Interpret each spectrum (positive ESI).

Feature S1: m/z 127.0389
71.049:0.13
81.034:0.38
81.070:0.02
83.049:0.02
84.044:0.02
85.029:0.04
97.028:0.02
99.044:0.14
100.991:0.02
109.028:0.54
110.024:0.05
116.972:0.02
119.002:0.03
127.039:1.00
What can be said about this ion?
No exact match. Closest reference: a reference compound, Cc1cc(O)c(C)o1 ([M+H]+ 113.0597), shifted by +13.9793 (+O -H2). Ion C6H7O3+, neutral C6H6O3. Treat the relationship as a lead only. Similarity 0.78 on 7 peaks. Retention time: 2.7 min.
Peaks: 71.049 C4H7O+ loss of C2O2 | 81.034 C5H5O+ loss of CH2O2 | 85.029 C4H5O2+ loss of C2H2O | 99.044 C5H7O2+ loss of CO | 109.028 C6H5O2+ loss of H2O | 127.039 precursor

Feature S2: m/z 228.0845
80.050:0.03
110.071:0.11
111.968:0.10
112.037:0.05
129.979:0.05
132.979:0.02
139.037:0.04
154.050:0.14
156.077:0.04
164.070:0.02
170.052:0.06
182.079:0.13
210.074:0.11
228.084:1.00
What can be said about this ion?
Ion C8H15NNaO5+, likely [M+Na]+ of C8H15NO5; structure open. Class: Carboxylic acids and derivatives. Another ion of the same compound would help confirm this. Estimated probability 0.93. Retention time: 2.8 min.
Peaks: 80.050 C5H6N+ loss of C3H9NaO5 | 112.037 C3H7NNaO2+ loss of C5H8O3 | 139.037 C5H8NaO3+ loss of C3H7NO2 | 154.050 C7H8NO3+ loss of CH7NaO2 | 182.079 C7H13NNaO3+ loss of CH2O2 | 210.074 C8H13NNaO4+ loss of H2O | 228.084 precursor

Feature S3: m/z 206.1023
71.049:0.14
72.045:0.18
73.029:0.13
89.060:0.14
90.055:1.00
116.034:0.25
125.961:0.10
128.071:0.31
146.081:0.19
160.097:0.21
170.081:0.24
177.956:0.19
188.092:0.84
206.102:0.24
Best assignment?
Ion C8H16NO5+, likely [M+H]+ of C8H15NO5; structure open. Class: Carboxylic acids and derivatives. Estimated probability 0.98. Retention time: 2.8 min.
Candidates for C8H15NO5 [M+H]+, with the chance of each: 6% 3-[(2,3-dihydroxy-3-methylbutanoyl)amino]propanoic acid, CC(C)(O)C(O)C(=O)NCCC(=O)O | 5% 3-[(2,4-dihydroxy-3-methylbutanoyl)amino]propanoic acid, CC(CO)C(O)C(=O)NCCC(=O)O | 89% none of these
Peaks: 71.049 C4H7O+ loss of C4H9NO4 | 72.045 C3H6NO+ loss of C5H10O4 | 73.029 C3H5O2+ loss of C5H11NO3 | 89.060 C4H9O2+ loss of C4H7NO3 | 90.055 C3H8NO2+ loss of C5H8O3 | 116.034 C4H6NO3+ loss of C4H10O2 | 128.071 C6H10NO2+ loss of C2H6O3 | 146.081 C6H12NO3+ loss of C2H4O2 | 160.097 C7H14NO3+ loss of CH2O2 | 170.081 C8H12NO3+ loss of 2 H2O | 188.092 C8H14NO4+ loss of H2O | 206.102 precursor

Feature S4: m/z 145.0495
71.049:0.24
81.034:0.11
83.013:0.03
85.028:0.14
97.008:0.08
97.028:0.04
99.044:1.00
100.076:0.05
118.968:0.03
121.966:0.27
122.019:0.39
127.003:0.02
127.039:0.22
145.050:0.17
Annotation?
Composition C6H9O4+; not identified further. Estimated probability 1.00. Retention time: 2.8 min.
Peaks: 71.049 C4H7O+ loss of C2H2O3 | 81.034 C5H5O+ loss of CH2O2 + H2O | 85.028 C4H5O2+ loss of C2H4O2 | 97.028 C5H5O2+ loss of CH4O2 | 99.044 C5H7O2+ loss of CH2O2 | 127.039 C6H7O3+ loss of H2O | 145.050 precursor

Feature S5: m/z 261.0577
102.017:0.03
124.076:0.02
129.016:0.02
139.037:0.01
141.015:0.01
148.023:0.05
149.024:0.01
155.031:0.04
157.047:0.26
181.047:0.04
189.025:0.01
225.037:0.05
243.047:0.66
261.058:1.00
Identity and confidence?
Ion C8H14NaO8+, likely [M+Na]+ of C8H14O8; structure open. Estimated probability 0.98. Retention time: 2.8 min.
Candidates for C8H14O8 [M+Na]+, with the chance of each: 29% 3-Deoxy-manno-oct-2-ulosonic acid, O=C(O)C1(O)CC(O)C(O)C(C(O)CO)O1 | 4% O=C(O)C1(O)CC(O)C(C(O)C(O)CO)O1 | 3% CC(O)C(O)C(O)C(O)C(O)C(=O)C(=O)O (in silico) | 64% none of these
Peaks: 155.031 C5H8NaO4+ loss of C3H6O4 | 157.047 C5H10NaO4+ loss of C3H4O4 | 181.047 C7H10NaO4+ loss of CH4O4 | 243.047 C8H12NaO7+ loss of H2O | 261.058 precursor

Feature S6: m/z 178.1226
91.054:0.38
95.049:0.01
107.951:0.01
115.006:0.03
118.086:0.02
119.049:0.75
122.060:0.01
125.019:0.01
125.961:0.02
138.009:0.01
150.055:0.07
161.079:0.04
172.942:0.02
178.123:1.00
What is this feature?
Composition C11H16NO+; not identified further. Estimated probability 1.00. Retention time: 2.8 min.
Candidates for C11H16NO [M]+, with the chance of each: 12% [(E)-2-(4-hydroxyphenyl)ethenyl]-trimethylazanium, C[N+](C)(C)C=Cc1ccc(O)cc1 | 10% trimethyl(phenacyl)azanium, C[N+](C)(C)CC(=O)c1ccccc1 | 6% trimethyl-(4-methylbenzoyl)azanium, Cc1ccc(C(=O)[N+](C)(C)C)cc1 | 5% (2-formylphenyl)methyl-trimethylazanium, C[N+](C)(C)Cc1ccccc1C=O | 67% none of these
Peaks: 91.054 C7H7+ loss of C4H9NO | 119.049 C8H7O+ loss of C3H9N | 178.123 precursor

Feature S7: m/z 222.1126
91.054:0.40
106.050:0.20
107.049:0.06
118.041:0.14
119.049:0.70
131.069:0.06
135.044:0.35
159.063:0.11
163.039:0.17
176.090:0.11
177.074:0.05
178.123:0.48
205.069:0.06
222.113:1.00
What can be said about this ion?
Composition C12H16NO3+; not identified further. Estimated probability 1.00. Retention time: 2.9 min.
Peaks: 91.054 C7H7+ loss of C5H9NO3 | 106.050 C3H8NO3+ loss of C9H8 | 107.049 C7H7O+ loss of C5H9NO2 | 118.041 C8H6O+• | 119.049 C8H7O+ loss of C4H9NO2 | 135.044 C8H7O2+ loss of C4H9NO | 163.039 C9H7O3+ loss of C3H9N | 178.123 C11H16NO+ loss of CO2 | 222.113 precursor

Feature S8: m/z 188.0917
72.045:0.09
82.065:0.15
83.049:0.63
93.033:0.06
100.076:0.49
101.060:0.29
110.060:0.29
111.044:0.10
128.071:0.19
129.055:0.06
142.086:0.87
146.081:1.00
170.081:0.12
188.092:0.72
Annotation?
Composition C8H14NO4+; not identified further. Estimated probability 0.99. Retention time: 2.9 min.
Peaks: 72.045 C3H6NO+ loss of C5H8O3 | 82.065 C5H8N+ loss of C3H6O4 | 83.049 C5H7O+ loss of C3H7NO3 | 93.033 C6H5O+ loss of C2H9NO3 | 100.076 C5H10NO+ loss of C3H4O3 | 101.060 C5H9O2+ loss of C3H5NO2 | 110.060 C6H8NO+ loss of C2H6O3 | 111.044 C6H7O2+ loss of C2H7NO2 | 128.071 C6H10NO2+ loss of C2H4O2 | 129.055 C6H9O3+ loss of C2H5NO | 142.086 C7H12NO2+ loss of CH2O2 | 146.081 C6H12NO3+ loss of C2H2O | 170.081 C8H12NO3+ loss of H2O | 188.092 precursor

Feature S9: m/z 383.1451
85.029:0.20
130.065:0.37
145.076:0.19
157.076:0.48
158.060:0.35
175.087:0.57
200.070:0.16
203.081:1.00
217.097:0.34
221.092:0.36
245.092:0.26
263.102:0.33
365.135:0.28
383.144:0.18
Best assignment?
Ion C17H23N2O8+, likely [M+H]+ of C17H22N2O8; structure open. Estimated probability 0.93. Retention time: 2.9 min.
Peaks: 85.029 C4H5O2+ | 130.065 C9H8N+ | 145.076 C9H9N2+ | 157.076 C10H9N2+ | 158.060 C10H8NO+ | 175.087 C10H11N2O+ | 200.070 C12H10NO2+ loss of C5H13NO6 | 203.081 C11H11N2O2+ loss of C6H12O6 | 217.097 C12H13N2O2+ loss of C5H10O6 | 221.092 C11H13N2O3+ loss of C6H10O5 | 245.092 C13H13N2O3+ loss of C4H10O5 | 263.102 C13H15N2O4+ loss of C4H8O4 | 365.135 C17H21N2O7+ loss of H2O | 383.144 precursor

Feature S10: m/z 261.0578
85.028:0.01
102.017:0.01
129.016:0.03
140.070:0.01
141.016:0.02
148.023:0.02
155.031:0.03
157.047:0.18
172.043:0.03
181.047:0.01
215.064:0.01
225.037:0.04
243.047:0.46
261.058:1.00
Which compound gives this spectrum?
Ion C8H14NaO8+, likely [M+Na]+ of C8H14O8; structure open. Estimated probability 0.97. Retention time: 3.0 min.
Candidates for C8H14O8 [M+Na]+, with the chance of each: 29% 3-Deoxy-manno-oct-2-ulosonic acid, O=C(O)C1(O)CC(O)C(O)C(C(O)CO)O1 | 4% O=C(O)C1(O)CC(O)C(C(O)C(O)CO)O1 | 3% CC(O)C(O)C(O)C(O)C(O)C(=O)C(=O)O (in silico) | 64% none of these
Peaks: 129.016 C3H6NaO4+ loss of C5H8O4 | 141.016 C4H6NaO4+ loss of C4H8O4 | 155.031 C5H8NaO4+ loss of C3H6O4 | 157.047 C5H10NaO4+ loss of C3H4O4 | 243.047 C8H12NaO7+ loss of H2O | 261.058 precursor

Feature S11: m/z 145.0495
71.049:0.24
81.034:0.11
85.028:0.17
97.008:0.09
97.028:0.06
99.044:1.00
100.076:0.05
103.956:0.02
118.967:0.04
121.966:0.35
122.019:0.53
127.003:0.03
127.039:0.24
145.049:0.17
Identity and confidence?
Composition C6H9O4+; not identified further. Estimated probability 1.00. Retention time: 3.0 min.
Peaks: 71.049 C4H7O+ loss of C2H2O3 | 81.034 C5H5O+ loss of CH2O2 + H2O | 85.028 C4H5O2+ loss of C2H4O2 | 97.028 C5H5O2+ loss of CH4O2 | 99.044 C5H7O2+ loss of CH2O2 | 127.039 C6H7O3+ loss of H2O | 145.049 precursor

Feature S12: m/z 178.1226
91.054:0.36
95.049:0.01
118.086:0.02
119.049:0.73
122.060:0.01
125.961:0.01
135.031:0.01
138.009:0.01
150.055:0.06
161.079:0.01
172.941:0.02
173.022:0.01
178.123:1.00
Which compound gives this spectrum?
Composition C11H16NO+; not identified further. Estimated probability 1.00. Retention time: 3.0 min.
Candidates for C11H16NO [M]+, with the chance of each: 12% [(E)-2-(4-hydroxyphenyl)ethenyl]-trimethylazanium, C[N+](C)(C)C=Cc1ccc(O)cc1 | 10% trimethyl(phenacyl)azanium, C[N+](C)(C)CC(=O)c1ccccc1 | 6% trimethyl-(4-methylbenzoyl)azanium, Cc1ccc(C(=O)[N+](C)(C)C)cc1 | 5% (2-formylphenyl)methyl-trimethylazanium, C[N+](C)(C)Cc1ccccc1C=O | 67% none of these
Peaks: 91.054 C7H7+ loss of C4H9NO | 119.049 C8H7O+ loss of C3H9N | 178.123 precursor

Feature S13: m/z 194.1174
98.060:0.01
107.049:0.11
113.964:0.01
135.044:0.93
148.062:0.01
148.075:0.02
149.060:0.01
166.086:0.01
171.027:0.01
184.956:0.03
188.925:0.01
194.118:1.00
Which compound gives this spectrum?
Composition C11H16NO2+; not identified further. Estimated probability 0.99. Retention time: 3.0 min.
Peaks: 107.049 C7H7O+ loss of C4H9NO | 135.044 C8H7O2+ loss of C3H9N | 194.118 precursor

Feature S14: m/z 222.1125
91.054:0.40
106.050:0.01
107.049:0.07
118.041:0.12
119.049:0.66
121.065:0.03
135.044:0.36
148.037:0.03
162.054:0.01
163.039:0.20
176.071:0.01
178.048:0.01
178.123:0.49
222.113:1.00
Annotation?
Composition C12H16NO3+; not identified further. Estimated probability 1.00. Retention time: 3.0 min.
Peaks: 91.054 C7H7+ loss of C5H9NO3 | 107.049 C7H7O+ loss of C5H9NO2 | 118.041 C8H6O+• | 119.049 C8H7O+ loss of C4H9NO2 | 121.065 C8H9O+ loss of C4H7NO2 | 135.044 C8H7O2+ loss of C4H9NO | 163.039 C9H7O3+ loss of C3H9N | 178.123 C11H16NO+ loss of CO2 | 222.113 precursor

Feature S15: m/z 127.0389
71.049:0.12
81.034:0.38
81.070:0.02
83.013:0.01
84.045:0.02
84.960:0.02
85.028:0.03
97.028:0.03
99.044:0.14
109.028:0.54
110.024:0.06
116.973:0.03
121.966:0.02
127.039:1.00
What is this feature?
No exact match. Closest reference: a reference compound, Cc1cc(O)c(C)o1 ([M+H]+ 113.0597), shifted by +13.9793 (+O -H2). That gives C6H6O3 ([M+H]+). The formula is firmer than the structure. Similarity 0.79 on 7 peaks. Retention time: 3.1 min.
Peaks: 71.049 C4H7O+ loss of C2O2 | 81.034 C5H5O+ loss of CH2O2 | 83.013 C4H3O2+ loss of C2H4O | 85.028 C4H5O2+ loss of C2H2O | 99.044 C5H7O2+ loss of CO | 109.028 C6H5O2+ loss of H2O | 127.039 precursor

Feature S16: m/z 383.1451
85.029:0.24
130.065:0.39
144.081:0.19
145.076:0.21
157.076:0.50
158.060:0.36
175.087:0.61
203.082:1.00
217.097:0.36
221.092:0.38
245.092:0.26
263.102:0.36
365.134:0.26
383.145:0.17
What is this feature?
Ion C17H23N2O8+, likely [M+H]+ of C17H22N2O8; structure open. Estimated probability 0.93. Retention time: 3.1 min.
Peaks: 85.029 C4H5O2+ | 130.065 C9H8N+ | 144.081 C10H10N+ | 145.076 C9H9N2+ | 157.076 C10H9N2+ | 158.060 C10H8NO+ | 175.087 C10H11N2O+ | 203.082 C11H11N2O2+ loss of C6H12O6 | 217.097 C12H13N2O2+ loss of C5H10O6 | 221.092 C11H13N2O3+ loss of C6H10O5 | 245.092 C13H13N2O3+ loss of C4H10O5 | 263.102 C13H15N2O4+ loss of C4H8O4 | 365.134 C17H21N2O7+ loss of H2O | 383.145 precursor

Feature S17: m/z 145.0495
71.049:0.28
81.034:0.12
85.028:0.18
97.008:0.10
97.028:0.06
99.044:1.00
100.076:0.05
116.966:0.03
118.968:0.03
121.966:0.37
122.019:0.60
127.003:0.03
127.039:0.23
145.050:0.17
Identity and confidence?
Composition C6H9O4+; not identified further. Estimated probability 1.00. Retention time: 3.1 min.
Peaks: 71.049 C4H7O+ loss of C2H2O3 | 81.034 C5H5O+ loss of CH2O2 + H2O | 85.028 C4H5O2+ loss of C2H4O2 | 97.028 C5H5O2+ loss of CH4O2 | 99.044 C5H7O2+ loss of CH2O2 | 127.039 C6H7O3+ loss of H2O | 145.050 precursor

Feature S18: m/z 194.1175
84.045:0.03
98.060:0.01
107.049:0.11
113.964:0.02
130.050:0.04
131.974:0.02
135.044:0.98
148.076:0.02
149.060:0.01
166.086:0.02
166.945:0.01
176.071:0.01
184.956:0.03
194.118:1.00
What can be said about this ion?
Composition C11H16NO2+; not identified further. Estimated probability 0.99. Retention time: 3.1 min.
Peaks: 107.049 C7H7O+ loss of C4H9NO | 135.044 C8H7O2+ loss of C3H9N | 194.118 precursor

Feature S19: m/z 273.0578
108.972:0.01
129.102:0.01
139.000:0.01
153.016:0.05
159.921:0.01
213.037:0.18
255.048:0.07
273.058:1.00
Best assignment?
Ion C9H14NaO8+, likely [M+Na]+ of C9H14O8; structure open. Estimated probability 0.97. Retention time: 3.2 min.
Candidates for C9H14O8 [M+Na]+, with the chance of each: 11% O=C1OC(C(O)CO)C(OCC(O)CO)=C1O | 89% none of these
Peaks: 139.000 C4H4NaO4+ loss of C5H10O4 | 153.016 C5H6NaO4+ loss of C4H8O4 | 213.037 C7H10NaO6+ loss of C2H4O2 | 255.048 C9H12NaO7+ loss of H2O | 273.058 precursor

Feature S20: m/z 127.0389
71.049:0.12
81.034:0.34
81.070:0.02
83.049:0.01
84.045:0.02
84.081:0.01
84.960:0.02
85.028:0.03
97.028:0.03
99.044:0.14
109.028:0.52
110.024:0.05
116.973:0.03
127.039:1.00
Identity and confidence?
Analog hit: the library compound | Cc1cc(O)c(C)o1 | [M+H]+ | delta +13.9793 | +O -H2. Ion C6H7O3+, neutral C6H6O3. The formula is firmer than the structure. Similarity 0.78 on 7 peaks. Retention time: 3.2 min.
Peaks: 71.049 C4H7O+ loss of C2O2 | 81.034 C5H5O+ loss of CH2O2 | 85.028 C4H5O2+ loss of C2H2O | 99.044 C5H7O2+ loss of CO | 109.028 C6H5O2+ loss of H2O | 127.039 precursor

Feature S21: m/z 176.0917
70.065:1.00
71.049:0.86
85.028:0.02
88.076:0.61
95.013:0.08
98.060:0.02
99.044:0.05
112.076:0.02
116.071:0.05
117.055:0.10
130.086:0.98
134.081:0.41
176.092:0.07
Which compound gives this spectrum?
Ion C7H14NO4+, likely [M+H]+ of C7H13NO4; structure open. Estimated probability 0.99. Retention time: 3.2 min.
Candidates for C7H13NO4 [M+H]+, with the chance of each: 11% 5-acetamido-2-hydroxypentanoic acid, CC(=O)NCCCC(O)C(=O)O | 7% 2-acetamido-5-hydroxypentanoic acid, CC(=O)NC(CCCO)C(=O)O (in silico) | 82% none of these
Peaks: 70.065 C4H8N+ loss of C3H6O4 | 71.049 C4H7O+ loss of C3H7NO3 | 88.076 C4H10NO+ loss of C3H4O3 | 95.013 C5H3O2+ loss of C2H11NO2 | 99.044 C5H7O2+ loss of C2H7NO2 | 116.071 C5H10NO2+ loss of C2H4O2 | 117.055 C5H9O3+ loss of C2H5NO | 130.086 C6H12NO2+ loss of CH2O2 | 134.081 C5H12NO3+ loss of C2H2O | 176.092 precursor

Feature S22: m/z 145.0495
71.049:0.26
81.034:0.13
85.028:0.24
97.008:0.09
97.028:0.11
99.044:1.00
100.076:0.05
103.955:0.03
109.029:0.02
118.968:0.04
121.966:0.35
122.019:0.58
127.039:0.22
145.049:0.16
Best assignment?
Composition C6H9O4+; not identified further. Estimated probability 1.00. Retention time: 3.3 min.
Peaks: 71.049 C4H7O+ loss of C2H2O3 | 81.034 C5H5O+ loss of CH2O2 + H2O | 85.028 C4H5O2+ loss of C2H4O2 | 97.028 C5H5O2+ loss of CH4O2 | 99.044 C5H7O2+ loss of CH2O2 | 127.039 C6H7O3+ loss of H2O | 145.049 precursor

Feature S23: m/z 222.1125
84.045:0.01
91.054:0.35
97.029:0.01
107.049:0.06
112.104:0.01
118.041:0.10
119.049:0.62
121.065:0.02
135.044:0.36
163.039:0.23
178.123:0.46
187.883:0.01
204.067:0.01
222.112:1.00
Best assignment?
Composition C12H16NO3+; not identified further. Estimated probability 1.00. Retention time: 3.3 min.
Peaks: 91.054 C7H7+ loss of C5H9NO3 | 107.049 C7H7O+ loss of C5H9NO2 | 118.041 C8H6O+• | 119.049 C8H7O+ loss of C4H9NO2 | 135.044 C8H7O2+ loss of C4H9NO | 163.039 C9H7O3+ loss of C3H9N | 178.123 C11H16NO+ loss of CO2 | 222.112 precursor

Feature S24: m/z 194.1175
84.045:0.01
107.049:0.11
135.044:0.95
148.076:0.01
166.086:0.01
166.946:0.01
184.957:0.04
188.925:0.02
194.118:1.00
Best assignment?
Composition C11H16NO2+; not identified further. Estimated probability 0.99. Retention time: 3.3 min.
Peaks: 107.049 C7H7O+ loss of C4H9NO | 135.044 C8H7O2+ loss of C3H9N | 194.118 precursor

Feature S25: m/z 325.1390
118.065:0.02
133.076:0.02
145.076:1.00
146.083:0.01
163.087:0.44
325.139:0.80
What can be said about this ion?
Ion C15H21N2O6+, likely [M+H]+ of C15H20N2O6; structure open. Class: Organooxygen compounds. Estimated probability 0.99. Retention time: 3.3 min.
Candidates for C15H20N2O6 [M+H]+, with the chance of each: 14% Cc1ccc2nc(COC3OC(CO)C(O)C(O)C3O)[nH]c2c1 (in silico) | 86% none of these
Peaks: 145.076 C9H9N2+ loss of C6H12O6 | 163.087 C9H11N2O+ loss of C6H10O5 | 325.139 precursor

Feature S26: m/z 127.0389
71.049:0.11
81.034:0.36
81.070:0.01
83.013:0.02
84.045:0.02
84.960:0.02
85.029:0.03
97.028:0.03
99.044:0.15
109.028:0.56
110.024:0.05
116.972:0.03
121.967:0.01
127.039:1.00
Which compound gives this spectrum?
Level 3: related to the [M+H]+ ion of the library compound, Cc1cc(O)c(C)o1, with +O -H2 (+13.9793 Da). Ion C6H7O3+, neutral C6H6O3. Treat the relationship as a lead only. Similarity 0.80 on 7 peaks. Retention time: 3.4 min.
Peaks: 71.049 C4H7O+ loss of C2O2 | 81.034 C5H5O+ loss of CH2O2 | 83.013 C4H3O2+ loss of C2H4O | 85.029 C4H5O2+ loss of C2H2O | 99.044 C5H7O2+ loss of CO | 109.028 C6H5O2+ loss of H2O | 127.039 precursor

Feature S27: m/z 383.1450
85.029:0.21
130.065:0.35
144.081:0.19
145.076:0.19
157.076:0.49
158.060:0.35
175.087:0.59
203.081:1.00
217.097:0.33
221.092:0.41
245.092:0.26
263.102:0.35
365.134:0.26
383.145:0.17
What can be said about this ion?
Ion C17H23N2O8+, likely [M+H]+ of C17H22N2O8; structure open. Estimated probability 0.93. Retention time: 3.4 min.
Peaks: 85.029 C4H5O2+ | 130.065 C9H8N+ | 144.081 C10H10N+ | 145.076 C9H9N2+ | 157.076 C10H9N2+ | 158.060 C10H8NO+ | 175.087 C10H11N2O+ | 203.081 C11H11N2O2+ loss of C6H12O6 | 217.097 C12H13N2O2+ loss of C5H10O6 | 221.092 C11H13N2O3+ loss of C6H10O5 | 245.092 C13H13N2O3+ loss of C4H10O5 | 263.102 C13H15N2O4+ loss of C4H8O4 | 365.134 C17H21N2O7+ loss of H2O | 383.145 precursor

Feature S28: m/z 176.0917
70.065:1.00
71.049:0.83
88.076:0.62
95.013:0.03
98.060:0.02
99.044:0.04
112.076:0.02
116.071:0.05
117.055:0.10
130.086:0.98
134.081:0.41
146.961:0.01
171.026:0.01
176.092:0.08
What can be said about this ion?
Ion C7H14NO4+, likely [M+H]+ of C7H13NO4; structure open. Estimated probability 0.99. Retention time: 3.4 min.
Candidates for C7H13NO4 [M+H]+, with the chance of each: 11% 5-acetamido-2-hydroxypentanoic acid, CC(=O)NCCCC(O)C(=O)O | 7% 2-acetamido-5-hydroxypentanoic acid, CC(=O)NC(CCCO)C(=O)O (in silico) | 82% none of these
Peaks: 70.065 C4H8N+ loss of C3H6O4 | 71.049 C4H7O+ loss of C3H7NO3 | 88.076 C4H10NO+ loss of C3H4O3 | 99.044 C5H7O2+ loss of C2H7NO2 | 116.071 C5H10NO2+ loss of C2H4O2 | 117.055 C5H9O3+ loss of C2H5NO | 130.086 C6H12NO2+ loss of CH2O2 | 134.081 C5H12NO3+ loss of C2H2O | 176.092 precursor

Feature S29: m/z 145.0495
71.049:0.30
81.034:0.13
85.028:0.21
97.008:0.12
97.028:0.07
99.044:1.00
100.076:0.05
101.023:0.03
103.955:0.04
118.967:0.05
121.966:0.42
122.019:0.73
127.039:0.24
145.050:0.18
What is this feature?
Composition C6H9O4+; not identified further. Estimated probability 1.00. Retention time: 3.4 min.
Peaks: 71.049 C4H7O+ loss of C2H2O3 | 81.034 C5H5O+ loss of CH2O2 + H2O | 85.028 C4H5O2+ loss of C2H4O2 | 97.028 C5H5O2+ loss of CH4O2 | 99.044 C5H7O2+ loss of CH2O2 | 127.039 C6H7O3+ loss of H2O | 145.050 precursor

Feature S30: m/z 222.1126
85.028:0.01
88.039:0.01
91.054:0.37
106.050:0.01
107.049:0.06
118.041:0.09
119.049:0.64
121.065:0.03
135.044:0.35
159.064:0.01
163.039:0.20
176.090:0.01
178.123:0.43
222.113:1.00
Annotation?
Composition C12H16NO3+; not identified further. Estimated probability 1.00. Retention time: 3.5 min.
Peaks: 91.054 C7H7+ loss of C5H9NO3 | 107.049 C7H7O+ loss of C5H9NO2 | 118.041 C8H6O+• | 119.049 C8H7O+ loss of C4H9NO2 | 121.065 C8H9O+ loss of C4H7NO2 | 135.044 C8H7O2+ loss of C4H9NO | 163.039 C9H7O3+ loss of C3H9N | 178.123 C11H16NO+ loss of CO2 | 222.113 precursor

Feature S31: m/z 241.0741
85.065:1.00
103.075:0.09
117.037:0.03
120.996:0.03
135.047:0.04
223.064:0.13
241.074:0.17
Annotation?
Ion C8H17O6S+, likely [M+H]+ of C8H16O6S; structure open. Estimated probability 0.96. Retention time: 3.5 min.
Peaks: 85.065 C5H9O+ loss of C3H8O5S | 103.075 C5H11O2+ loss of C3H6O4S | 223.064 C8H15O5S+ loss of H2O | 241.074 precursor

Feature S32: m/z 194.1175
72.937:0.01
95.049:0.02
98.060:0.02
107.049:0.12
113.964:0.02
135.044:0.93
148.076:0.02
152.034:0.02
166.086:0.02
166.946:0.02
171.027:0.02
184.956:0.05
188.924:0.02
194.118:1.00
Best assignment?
Composition C11H16NO2+; not identified further. Estimated probability 0.99. Retention time: 3.5 min.
Peaks: 107.049 C7H7O+ loss of C4H9NO | 135.044 C8H7O2+ loss of C3H9N | 194.118 precursor

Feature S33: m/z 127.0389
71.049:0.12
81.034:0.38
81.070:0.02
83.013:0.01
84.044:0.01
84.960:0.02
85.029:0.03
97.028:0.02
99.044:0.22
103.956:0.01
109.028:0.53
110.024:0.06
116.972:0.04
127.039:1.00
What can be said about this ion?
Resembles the [M+H]+ spectrum of a known compound (Cc1cc(O)c(C)o1, m/z 113.0597); the precursor differs by +O -H2. Ion C6H7O3+, neutral C6H6O3. The link is tentative. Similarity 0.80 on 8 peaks. Retention time: 3.5 min.
Peaks: 71.049 C4H7O+ loss of C2O2 | 81.034 C5H5O+ loss of CH2O2 | 83.013 C4H3O2+ loss of C2H4O | 85.029 C4H5O2+ loss of C2H2O | 99.044 C5H7O2+ loss of CO | 109.028 C6H5O2+ loss of H2O | 127.039 precursor

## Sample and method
Species: Solanum lycopersicum
Acquired on: Q Exactive
Run details: extract: methanol-water (1:1); material: Seedling; method: Scherzo column, positive ESI, Q Exactive; time: 3 days post planting
Data set: Tomato Endophyte Positive Mode
MassIVE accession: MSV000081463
